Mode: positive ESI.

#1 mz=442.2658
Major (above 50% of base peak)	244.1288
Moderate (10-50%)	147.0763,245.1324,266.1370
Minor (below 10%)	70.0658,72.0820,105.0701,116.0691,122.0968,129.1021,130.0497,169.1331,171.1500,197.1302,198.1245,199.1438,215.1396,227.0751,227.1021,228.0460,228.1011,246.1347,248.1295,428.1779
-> Likely formula C20H35N5O6 ([M+H]+, ion C20H36N5O6+). RT 1.0 min.
Structure candidates for C20H35N5O6 [M+H]+, most likely first: CC(C)C(N)C(=O)NC(C(=O)N1CCCC1C(=O)NC(CCC(N)=O)C(=O)O)C(C)C (in silico), p=0.17 | CCC(C)C(NC(=O)C(C)(C)N)C(=O)N1CCCC1C(=O)NC(CCC(N)=O)C(=O)O (in silico), p=0.03 | something else, p=0.80
Fragment ions: m/z 70.0658 C4H8N+ | m/z 130.0497 C5H8NO3+ | m/z 147.0763 C5H11N2O3+ | m/z 171.1500 C9H19N2O+ | m/z 227.1021 C10H15N2O4+ | m/z 244.1288 C10H18N3O4+ | m/z 266.1370 C12H18N4O3+•

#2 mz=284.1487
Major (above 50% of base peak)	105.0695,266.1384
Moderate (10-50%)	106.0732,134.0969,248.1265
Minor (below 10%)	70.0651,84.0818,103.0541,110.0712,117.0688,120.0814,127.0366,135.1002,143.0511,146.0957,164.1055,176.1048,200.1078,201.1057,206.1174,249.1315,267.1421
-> Likely formula C14H21NO5 ([M+H]+, ion C14H22NO5+). RT 1.1 min.
Structure candidates for C14H21NO5 [M+H]+, most likely first: 3,4,5,6-tetrahydroxy-2-(2-phenylethylamino)hexanal, O=CC(NCCc1ccccc1)C(O)C(O)C(O)CO, p=0.14 | OCC1OC(O)(CNCCc2ccccc2)C(O)C1O (in silico), p=0.05 | OC1COC(O)(CNCCc2ccccc2)C(O)C1O (in silico), p=0.05 | OCC1(O)OC(CNCCc2ccccc2)C(O)C1O, p=0.03 | something else, p=0.73
Fragment ions: m/z 105.0695 C8H9+ | m/z 134.0969 C9H12N+ | m/z 200.1078 C13H14NO+ | m/z 266.1384 C14H20NO4+

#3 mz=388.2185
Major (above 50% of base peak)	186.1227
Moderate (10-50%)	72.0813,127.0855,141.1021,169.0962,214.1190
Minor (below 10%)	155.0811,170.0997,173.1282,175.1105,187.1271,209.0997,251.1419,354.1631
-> Likely formula C16H29N5O6 ([M+H]+, ion C16H30N5O6+). Likely class: Polypeptides. RT 1.1 min.
Structure candidates for C16H29N5O6 [M+H]+, most likely first: CC(C)C(NC(=O)C(N)CC(N)=O)C(=O)NC(C(=O)NCC(=O)O)C(C)C (in silico), p=0.21 | something else, p=0.79
Fragment ions: m/z 72.0813 C4H10N+ | m/z 141.1021 C7H13N2O+ | m/z 155.0811 C7H11N2O2+ | m/z 169.0962 C8H13N2O2+ | m/z 173.1282 C8H17N2O2+ | m/z 186.1227 C8H16N3O2+ | m/z 214.1190 C9H16N3O3+

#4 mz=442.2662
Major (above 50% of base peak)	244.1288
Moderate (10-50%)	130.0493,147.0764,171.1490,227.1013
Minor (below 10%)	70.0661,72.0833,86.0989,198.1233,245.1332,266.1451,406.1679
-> Likely formula C20H35N5O6 ([M+H]+, ion C20H36N5O6+). RT 1.5 min.
Structure candidates for C20H35N5O6 [M+H]+, most likely first: CC(C)C(N)C(=O)NC(C(=O)N1CCCC1C(=O)NC(CCC(N)=O)C(=O)O)C(C)C (in silico), p=0.17 | CCC(C)C(NC(=O)C(C)(C)N)C(=O)N1CCCC1C(=O)NC(CCC(N)=O)C(=O)O (in silico), p=0.03 | something else, p=0.80
Fragment ions: m/z 130.0493 C5H8NO3+ | m/z 147.0764 C5H11N2O3+ | m/z 171.1490 C9H19N2O+ | m/z 198.1233 C9H16N3O2+ | m/z 227.1013 C8H13N5O3+• | m/z 244.1288 C10H18N3O4+

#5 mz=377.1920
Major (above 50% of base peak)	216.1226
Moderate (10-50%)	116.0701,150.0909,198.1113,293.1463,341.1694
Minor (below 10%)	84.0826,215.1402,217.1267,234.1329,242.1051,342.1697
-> Likely formula C16H28N2O8 ([M+H]+, ion C16H29N2O8+). Likely class: Carboxylic acids and derivatives. RT 1.1 min.
Structure candidates for C16H28N2O8 [M+H]+, most likely first: CC(C)C(NCC(=O)C(O)C(O)C(O)CO)C(=O)N1CCCC1C(=O)O (in silico), p=0.14 | something else, p=0.86
Fragment ions: m/z 116.0701 C5H10NO2+ | m/z 150.0909 C9H12NO+ | m/z 216.1226 C10H18NO4+ | m/z 234.1329 C10H20NO5+ | m/z 341.1694 C16H25N2O6+

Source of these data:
Source given for the study: food metagenome
MS platform: maXis
Preparation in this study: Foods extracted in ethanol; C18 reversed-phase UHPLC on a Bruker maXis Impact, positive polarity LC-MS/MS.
This injection: method: C18 RP-UHPLC, positive mode, maXis Impact; extract: ethanol; material: food; dose: 10x dilution
Study: FOOD Project - Plate 1
Tags: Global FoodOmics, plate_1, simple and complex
